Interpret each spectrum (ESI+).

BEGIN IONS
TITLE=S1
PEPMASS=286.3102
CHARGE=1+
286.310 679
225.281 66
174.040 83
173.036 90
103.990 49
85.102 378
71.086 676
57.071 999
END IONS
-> The ion is C18H40NO+. Observed at 5.5 min.
Fragment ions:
- m/z 57.071 C4H9+
- m/z 71.086 C5H11+
- m/z 85.102 C6H13+
- m/z 286.310 precursor

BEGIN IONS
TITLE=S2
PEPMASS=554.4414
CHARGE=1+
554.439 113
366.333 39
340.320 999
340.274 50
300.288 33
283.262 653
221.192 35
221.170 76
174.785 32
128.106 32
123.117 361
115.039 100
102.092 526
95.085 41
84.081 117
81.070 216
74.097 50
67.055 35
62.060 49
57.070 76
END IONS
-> The ion is C32H60NO6+. Observed at 5.5 min.
Fragment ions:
- m/z 57.070 C4H9+
- m/z 62.060 C2H8NO+
- m/z 74.097 C4H12N+
- m/z 81.070 C6H9+
- m/z 84.081 C5H10N+
- m/z 95.085 C7H11+
- m/z 102.092 C5H12NO+
- m/z 115.039 C5H7O3+
- m/z 123.117 C9H15+
- m/z 340.320 C21H42NO2+
- m/z 554.439 precursor

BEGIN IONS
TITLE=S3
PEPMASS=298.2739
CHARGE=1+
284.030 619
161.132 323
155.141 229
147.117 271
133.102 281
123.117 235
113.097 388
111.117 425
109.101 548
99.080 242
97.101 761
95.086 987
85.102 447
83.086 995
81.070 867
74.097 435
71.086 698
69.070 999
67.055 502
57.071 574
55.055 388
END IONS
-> The ion is C18H36NO2+. Observed at 5.5 min.
Fragment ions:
- m/z 55.055 C4H7+
- m/z 57.071 C4H9+
- m/z 67.055 C5H7+
- m/z 69.070 C5H9+
- m/z 71.086 C5H11+
- m/z 74.097 C4H12N+
- m/z 81.070 C6H9+
- m/z 83.086 C6H11+
- m/z 85.102 C6H13+
- m/z 95.086 C7H11+
- m/z 97.101 C7H13+
- m/z 99.080 C6H11O+
- m/z 109.101 C8H13+
- m/z 111.117 C8H15+
- m/z 113.097 C7H13O+
- m/z 123.117 C9H15+
- m/z 133.102 C10H13+
- m/z 147.117 C11H15+
- m/z 161.132 C12H17+

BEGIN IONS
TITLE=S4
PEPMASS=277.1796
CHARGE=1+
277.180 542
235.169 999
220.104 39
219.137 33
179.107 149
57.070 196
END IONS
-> The ion is C17H25O3+. Observed at 5.5 min.
Fragment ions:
- m/z 57.070 C4H9+
- m/z 179.107 C11H15O2+ (loss of C6H10O)
- m/z 235.169 C15H23O2+ (loss of C2H2O)
- m/z 277.180 precursor

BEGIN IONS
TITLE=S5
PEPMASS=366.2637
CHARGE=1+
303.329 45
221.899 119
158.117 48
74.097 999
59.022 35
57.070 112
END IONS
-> The ion is C21H36NO4+. Observed at 5.6 min.
Fragment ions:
- m/z 57.070 C4H9+
- m/z 74.097 C4H12N+

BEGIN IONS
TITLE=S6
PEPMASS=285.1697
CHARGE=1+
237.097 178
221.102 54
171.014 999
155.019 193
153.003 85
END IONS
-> Not annotated. Observed at 5.6 min.

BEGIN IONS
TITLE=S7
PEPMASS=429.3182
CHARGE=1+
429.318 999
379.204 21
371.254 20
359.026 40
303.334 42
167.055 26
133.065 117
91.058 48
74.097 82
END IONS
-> Unassigned. Observed at 5.7 min.

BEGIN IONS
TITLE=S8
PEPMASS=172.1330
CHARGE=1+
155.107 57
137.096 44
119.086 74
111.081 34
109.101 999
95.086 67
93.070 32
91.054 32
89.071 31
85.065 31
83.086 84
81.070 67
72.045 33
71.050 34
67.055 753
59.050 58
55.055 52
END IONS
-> The ion is C9H18NO2+. Observed at 5.7 min.
Fragment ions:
- m/z 55.055 C4H7+
- m/z 59.050 C3H7O+
- m/z 67.055 C5H7+
- m/z 81.070 C6H9+ (loss of C3H9NO2)
- m/z 83.086 C6H11+ (loss of C3H7NO2)
- m/z 95.086 C7H11+ (loss of C2H7NO2)
- m/z 109.101 C8H13+ (loss of CH5NO2)
- m/z 119.086 C9H11+ (loss of 2 H2O + NH3)
- m/z 137.096 C9H13O+ (loss of H2O + NH3)
- m/z 155.107 C9H15O2+ (loss of NH3)

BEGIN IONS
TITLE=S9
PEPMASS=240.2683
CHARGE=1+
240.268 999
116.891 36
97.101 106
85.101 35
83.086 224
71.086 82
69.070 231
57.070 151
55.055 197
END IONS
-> The ion is C16H34N+. Observed at 5.7 min.
Fragment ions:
- m/z 55.055 C4H7+
- m/z 57.070 C4H9+
- m/z 69.070 C5H9+
- m/z 71.086 C5H11+
- m/z 83.086 C6H11+
- m/z 85.101 C6H13+
- m/z 97.101 C7H13+
- m/z 240.268 precursor

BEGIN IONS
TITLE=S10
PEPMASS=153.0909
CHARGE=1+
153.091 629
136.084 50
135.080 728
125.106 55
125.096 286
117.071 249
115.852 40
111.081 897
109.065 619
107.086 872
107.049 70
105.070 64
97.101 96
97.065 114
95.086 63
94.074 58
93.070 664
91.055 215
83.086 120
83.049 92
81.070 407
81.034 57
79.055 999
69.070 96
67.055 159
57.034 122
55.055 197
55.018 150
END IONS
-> The ion is C9H13O2+. Possibly formed in the source. Observed at 5.7 min.
Fragment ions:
- m/z 55.018 C3H3O+ (loss of C6H10O)
- m/z 55.055 C4H7+ (loss of C5H6O2)
- m/z 57.034 C3H5O+ (loss of C6H8O)
- m/z 67.055 C5H7+ (loss of C4H6O2)
- m/z 69.070 C5H9+ (loss of C4H4O2)
- m/z 79.055 C6H7+ (loss of C3H6O2)
- m/z 81.034 C5H5O+ (loss of C4H8O)
- m/z 81.070 C6H9+ (loss of C3H4O2)
- m/z 83.049 C5H7O+ (loss of C4H6O)
- m/z 83.086 C6H11+ (loss of C3H2O2)
- m/z 91.055 C7H7+ (loss of C2H6O2)
- m/z 93.070 C7H9+ (loss of C2H4O2)
- m/z 95.086 C7H11+ (loss of C2H2O2)
- m/z 97.065 C6H9O+ (loss of C3H4O)
- m/z 97.101 C7H13+ (loss of C2O2)
- m/z 105.070 C8H9+ (loss of CH4O2)
- m/z 107.049 C7H7O+ (loss of C2H6O)
- m/z 107.086 C8H11+ (loss of CH2O2)
- m/z 109.065 C7H9O+ (loss of C2H4O)
- m/z 111.081 C7H11O+ (loss of C2H2O)
- m/z 117.071 C9H9+ (loss of 2 H2O)
- m/z 125.096 C8H13O+ (loss of CO)
- m/z 135.080 C9H11O+ (loss of H2O)
- m/z 153.091 precursor

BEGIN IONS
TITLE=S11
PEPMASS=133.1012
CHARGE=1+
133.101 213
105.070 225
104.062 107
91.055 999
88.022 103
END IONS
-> The ion is C10H13+. Possibly formed in the source. Observed at 5.8 min.
Fragment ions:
- m/z 91.055 C7H7+ (loss of C3H6)
- m/z 104.062 C8H8+•
- m/z 105.070 C8H9+ (loss of C2H4)
- m/z 133.101 precursor

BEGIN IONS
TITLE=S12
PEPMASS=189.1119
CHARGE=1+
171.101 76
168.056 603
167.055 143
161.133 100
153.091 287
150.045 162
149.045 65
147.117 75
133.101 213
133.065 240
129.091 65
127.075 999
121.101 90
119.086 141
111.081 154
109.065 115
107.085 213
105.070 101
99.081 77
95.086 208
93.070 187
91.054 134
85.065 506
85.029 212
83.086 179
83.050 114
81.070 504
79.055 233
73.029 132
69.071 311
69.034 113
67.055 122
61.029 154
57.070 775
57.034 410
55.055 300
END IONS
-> The ion is C9H17O4+. Possibly formed in the source. Observed at 5.8 min.
Fragment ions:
- m/z 55.055 C4H7+
- m/z 57.034 C3H5O+
- m/z 57.070 C4H9+
- m/z 61.029 C2H5O2+
- m/z 67.055 C5H7+
- m/z 69.034 C4H5O+
- m/z 69.071 C5H9+
- m/z 73.029 C3H5O2+
- m/z 79.055 C6H7+
- m/z 81.070 C6H9+
- m/z 83.050 C5H7O+
- m/z 83.086 C6H11+
- m/z 85.029 C4H5O2+
- m/z 85.065 C5H9O+
- m/z 91.054 C7H7+ (loss of C2H10O4)
- m/z 93.070 C7H9+ (loss of C2H8O4)
- m/z 95.086 C7H11+ (loss of C2H6O4)
- m/z 99.081 C6H11O+ (loss of C3H6O3)
- m/z 105.070 C8H9+ (loss of CH8O4)
- m/z 107.085 C8H11+ (loss of CH6O4)
- m/z 109.065 C7H9O+ (loss of C2H8O3)
- m/z 111.081 C7H11O+ (loss of C2H6O3)
- m/z 127.075 C7H11O2+ (loss of C2H6O2)
- m/z 129.091 C7H13O2+ (loss of C2H4O2)
- m/z 153.091 C9H13O2+ (loss of 2 H2O)
- m/z 171.101 C9H15O3+ (loss of H2O)

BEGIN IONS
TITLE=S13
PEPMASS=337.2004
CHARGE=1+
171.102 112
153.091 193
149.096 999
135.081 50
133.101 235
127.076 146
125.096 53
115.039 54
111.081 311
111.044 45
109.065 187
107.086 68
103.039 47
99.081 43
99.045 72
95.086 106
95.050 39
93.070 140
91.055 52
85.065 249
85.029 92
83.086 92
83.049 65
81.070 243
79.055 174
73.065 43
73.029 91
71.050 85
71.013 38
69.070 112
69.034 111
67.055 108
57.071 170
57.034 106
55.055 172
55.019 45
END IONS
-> C19H29O5+; most likely C19H28O5 as [M+H]+. No structure assigned. Observed at 5.8 min.
Fragment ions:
- m/z 55.019 C3H3O+
- m/z 55.055 C4H7+
- m/z 57.034 C3H5O+
- m/z 57.071 C4H9+
- m/z 67.055 C5H7+
- m/z 69.034 C4H5O+
- m/z 69.070 C5H9+
- m/z 71.050 C4H7O+
- m/z 73.029 C3H5O2+
- m/z 73.065 C4H9O+
- m/z 79.055 C6H7+
- m/z 81.070 C6H9+
- m/z 83.049 C5H7O+
- m/z 83.086 C6H11+
- m/z 85.029 C4H5O2+
- m/z 85.065 C5H9O+
- m/z 91.055 C7H7+
- m/z 93.070 C7H9+
- m/z 95.086 C7H11+
- m/z 99.045 C5H7O2+
- m/z 99.081 C6H11O+
- m/z 103.039 C4H7O3+
- m/z 107.086 C8H11+
- m/z 109.065 C7H9O+
- m/z 111.044 C6H7O2+
- m/z 111.081 C7H11O+
- m/z 115.039 C5H7O3+
- m/z 125.096 C8H13O+
- m/z 127.076 C7H11O2+
- m/z 133.101 C10H13+
- m/z 135.081 C9H11O+
- m/z 149.096 C10H13O+
- m/z 153.091 C9H13O2+
- m/z 171.102 C9H15O3+

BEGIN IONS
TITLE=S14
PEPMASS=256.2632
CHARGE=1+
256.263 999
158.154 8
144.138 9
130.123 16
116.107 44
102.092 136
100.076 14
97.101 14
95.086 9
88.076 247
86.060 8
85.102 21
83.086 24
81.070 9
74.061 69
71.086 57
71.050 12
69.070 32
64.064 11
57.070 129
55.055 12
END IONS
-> C16H33NO, seen as [M+H]+. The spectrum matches Palmitamide, CCCCCCCCCCCCCCCC(N)=O (MSI level 2). Branching and double-bond position are not determined by this spectrum. Observed at 5.9 min.
Fragment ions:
- m/z 55.055 C4H7+
- m/z 57.070 C4H9+
- m/z 69.070 C5H9+
- m/z 71.050 C4H7O+
- m/z 71.086 C5H11+
- m/z 74.061 C3H8NO+
- m/z 81.070 C6H9+
- m/z 83.086 C6H11+
- m/z 85.102 C6H13+
- m/z 86.060 C4H8NO+
- m/z 88.076 C4H10NO+
- m/z 95.086 C7H11+
- m/z 97.101 C7H13+
- m/z 100.076 C5H10NO+
- m/z 102.092 C5H12NO+
- m/z 116.107 C6H14NO+
- m/z 130.123 C7H16NO+
- m/z 256.263 precursor

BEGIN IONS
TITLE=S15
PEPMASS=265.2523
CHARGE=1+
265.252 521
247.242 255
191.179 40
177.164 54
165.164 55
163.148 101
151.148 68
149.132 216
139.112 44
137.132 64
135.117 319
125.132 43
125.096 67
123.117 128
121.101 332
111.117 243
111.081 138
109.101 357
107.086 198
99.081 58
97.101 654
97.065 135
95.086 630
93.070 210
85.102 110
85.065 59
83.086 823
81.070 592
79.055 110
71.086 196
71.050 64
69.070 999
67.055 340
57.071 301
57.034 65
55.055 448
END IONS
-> The ion is C18H33O+. Likely class: Fatty Acyls. Observed at 5.9 min.
Fragment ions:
- m/z 55.055 C4H7+
- m/z 57.034 C3H5O+
- m/z 57.071 C4H9+
- m/z 67.055 C5H7+
- m/z 69.070 C5H9+
- m/z 71.050 C4H7O+
- m/z 71.086 C5H11+
- m/z 79.055 C6H7+
- m/z 81.070 C6H9+
- m/z 83.086 C6H11+
- m/z 85.065 C5H9O+
- m/z 85.102 C6H13+
- m/z 93.070 C7H9+
- m/z 95.086 C7H11+
- m/z 97.065 C6H9O+
- m/z 97.101 C7H13+
- m/z 99.081 C6H11O+
- m/z 107.086 C8H11+
- m/z 109.101 C8H13+
- m/z 111.081 C7H11O+
- m/z 111.117 C8H15+
- m/z 121.101 C9H13+
- m/z 123.117 C9H15+
- m/z 125.096 C8H13O+
- m/z 125.132 C9H17+
- m/z 135.117 C10H15+
- m/z 137.132 C10H17+
- m/z 139.112 C9H15O+
- m/z 149.132 C11H17+
- m/z 151.148 C11H19+
- m/z 163.148 C12H19+
- m/z 165.164 C12H21+
- m/z 177.164 C13H21+ (loss of C5H12O)
- m/z 191.179 C14H23+ (loss of C4H10O)
- m/z 247.242 C18H31+ (loss of H2O)
- m/z 265.252 precursor

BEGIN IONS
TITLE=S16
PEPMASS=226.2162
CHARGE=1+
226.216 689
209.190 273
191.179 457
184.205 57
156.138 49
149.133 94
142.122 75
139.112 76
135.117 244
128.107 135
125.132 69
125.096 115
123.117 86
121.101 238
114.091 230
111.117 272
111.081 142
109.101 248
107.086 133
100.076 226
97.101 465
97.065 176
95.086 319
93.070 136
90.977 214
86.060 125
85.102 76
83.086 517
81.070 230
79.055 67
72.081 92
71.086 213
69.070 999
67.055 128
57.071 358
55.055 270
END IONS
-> The ion is C14H28NO+. Observed at 5.9 min.
Fragment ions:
- m/z 55.055 C4H7+
- m/z 57.071 C4H9+
- m/z 67.055 C5H7+
- m/z 69.070 C5H9+
- m/z 71.086 C5H11+
- m/z 72.081 C4H10N+
- m/z 79.055 C6H7+
- m/z 81.070 C6H9+
- m/z 83.086 C6H11+
- m/z 85.102 C6H13+
- m/z 86.060 C4H8NO+
- m/z 93.070 C7H9+
- m/z 95.086 C7H11+
- m/z 97.065 C6H9O+
- m/z 97.101 C7H13+
- m/z 100.076 C5H10NO+
- m/z 107.086 C8H11+
- m/z 109.101 C8H13+
- m/z 111.081 C7H11O+
- m/z 111.117 C8H15+
- m/z 114.091 C6H12NO+
- m/z 121.101 C9H13+
- m/z 123.117 C9H15+
- m/z 125.096 C8H13O+
- m/z 125.132 C9H17+
- m/z 128.107 C7H14NO+ (loss of C7H14)
- m/z 139.112 C9H15O+ (loss of C5H13N)
- m/z 142.122 C8H16NO+ (loss of C6H12)
- m/z 149.133 C11H17+ (loss of C3H11NO)
- m/z 156.138 C9H18NO+ (loss of C5H10)
- m/z 184.205 C12H26N+ (loss of C2H2O)
- m/z 191.179 C14H23+ (loss of H2O + NH3)
- m/z 209.190 C14H25O+ (loss of NH3)
- m/z 226.216 precursor

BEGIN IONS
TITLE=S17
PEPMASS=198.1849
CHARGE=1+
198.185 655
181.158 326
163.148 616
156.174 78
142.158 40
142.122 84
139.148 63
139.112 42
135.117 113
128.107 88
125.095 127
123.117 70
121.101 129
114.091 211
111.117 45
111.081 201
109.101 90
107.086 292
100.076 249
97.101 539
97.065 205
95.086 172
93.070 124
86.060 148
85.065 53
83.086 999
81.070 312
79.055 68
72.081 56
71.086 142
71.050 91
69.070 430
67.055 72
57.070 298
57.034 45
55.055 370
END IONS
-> The ion is C12H24NO+. Likely class: Fatty Acyls. Observed at 5.9 min.
Fragment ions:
- m/z 55.055 C4H7+
- m/z 57.034 C3H5O+
- m/z 57.070 C4H9+
- m/z 67.055 C5H7+
- m/z 69.070 C5H9+
- m/z 71.050 C4H7O+
- m/z 71.086 C5H11+
- m/z 72.081 C4H10N+
- m/z 79.055 C6H7+
- m/z 81.070 C6H9+
- m/z 83.086 C6H11+
- m/z 85.065 C5H9O+
- m/z 86.060 C4H8NO+
- m/z 93.070 C7H9+
- m/z 95.086 C7H11+
- m/z 97.065 C6H9O+
- m/z 97.101 C7H13+
- m/z 100.076 C5H10NO+ (loss of C7H14)
- m/z 107.086 C8H11+ (loss of C4H13NO)
- m/z 109.101 C8H13+ (loss of C4H11NO)
- m/z 111.081 C7H11O+ (loss of C5H13N)
- m/z 111.117 C8H15+ (loss of C4H9NO)
- m/z 114.091 C6H12NO+ (loss of C6H12)
- m/z 121.101 C9H13+ (loss of C3H11NO)
- m/z 123.117 C9H15+ (loss of C3H9NO)
- m/z 125.095 C8H13O+ (loss of C4H11N)
- m/z 128.107 C7H14NO+ (loss of C5H10)
- m/z 135.117 C10H15+ (loss of C2H9NO)
- m/z 139.112 C9H15O+ (loss of C3H9N)
- m/z 139.148 C10H19+ (loss of C2H5NO)
- m/z 142.122 C8H16NO+ (loss of C4H8)
- m/z 156.174 C10H22N+ (loss of C2H2O)
- m/z 163.148 C12H19+ (loss of H2O + NH3)
- m/z 181.158 C12H21O+ (loss of NH3)
- m/z 198.185 precursor
Structure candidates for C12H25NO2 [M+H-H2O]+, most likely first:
- 3-hydroxydodecanamide, CCCCCCCCCC(O)CC(N)=O, p=7%
- CCCCCCC(O)CCCCC(N)=O (in silico), p=3%
- not listed, p=90%

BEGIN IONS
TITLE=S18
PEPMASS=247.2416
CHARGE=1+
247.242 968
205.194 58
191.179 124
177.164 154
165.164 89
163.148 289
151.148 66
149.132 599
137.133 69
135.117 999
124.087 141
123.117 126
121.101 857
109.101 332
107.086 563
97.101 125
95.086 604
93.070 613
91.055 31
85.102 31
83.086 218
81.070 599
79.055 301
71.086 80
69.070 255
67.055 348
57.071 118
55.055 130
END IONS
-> The ion is C18H31+. Observed at 6.0 min.
Fragment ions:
- m/z 55.055 C4H7+
- m/z 57.071 C4H9+
- m/z 67.055 C5H7+
- m/z 69.070 C5H9+
- m/z 71.086 C5H11+
- m/z 79.055 C6H7+
- m/z 81.070 C6H9+
- m/z 83.086 C6H11+
- m/z 93.070 C7H9+
- m/z 95.086 C7H11+
- m/z 97.101 C7H13+
- m/z 107.086 C8H11+
- m/z 109.101 C8H13+
- m/z 121.101 C9H13+
- m/z 123.117 C9H15+
- m/z 135.117 C10H15+
- m/z 137.133 C10H17+
- m/z 149.132 C11H17+ (loss of C7H14)
- m/z 151.148 C11H19+ (loss of C7H12)
- m/z 163.148 C12H19+ (loss of C6H12)
- m/z 165.164 C12H21+ (loss of C6H10)
- m/z 177.164 C13H21+ (loss of C5H10)
- m/z 191.179 C14H23+ (loss of C4H8)
- m/z 247.242 precursor

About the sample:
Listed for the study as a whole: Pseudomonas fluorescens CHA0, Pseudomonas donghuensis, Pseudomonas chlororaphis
Instrument: Q Exactive HF
Study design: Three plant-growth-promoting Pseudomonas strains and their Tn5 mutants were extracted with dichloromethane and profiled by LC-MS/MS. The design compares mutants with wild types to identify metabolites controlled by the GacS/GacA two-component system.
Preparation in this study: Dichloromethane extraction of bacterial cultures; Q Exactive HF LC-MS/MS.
Extract: dichloromethane
Project: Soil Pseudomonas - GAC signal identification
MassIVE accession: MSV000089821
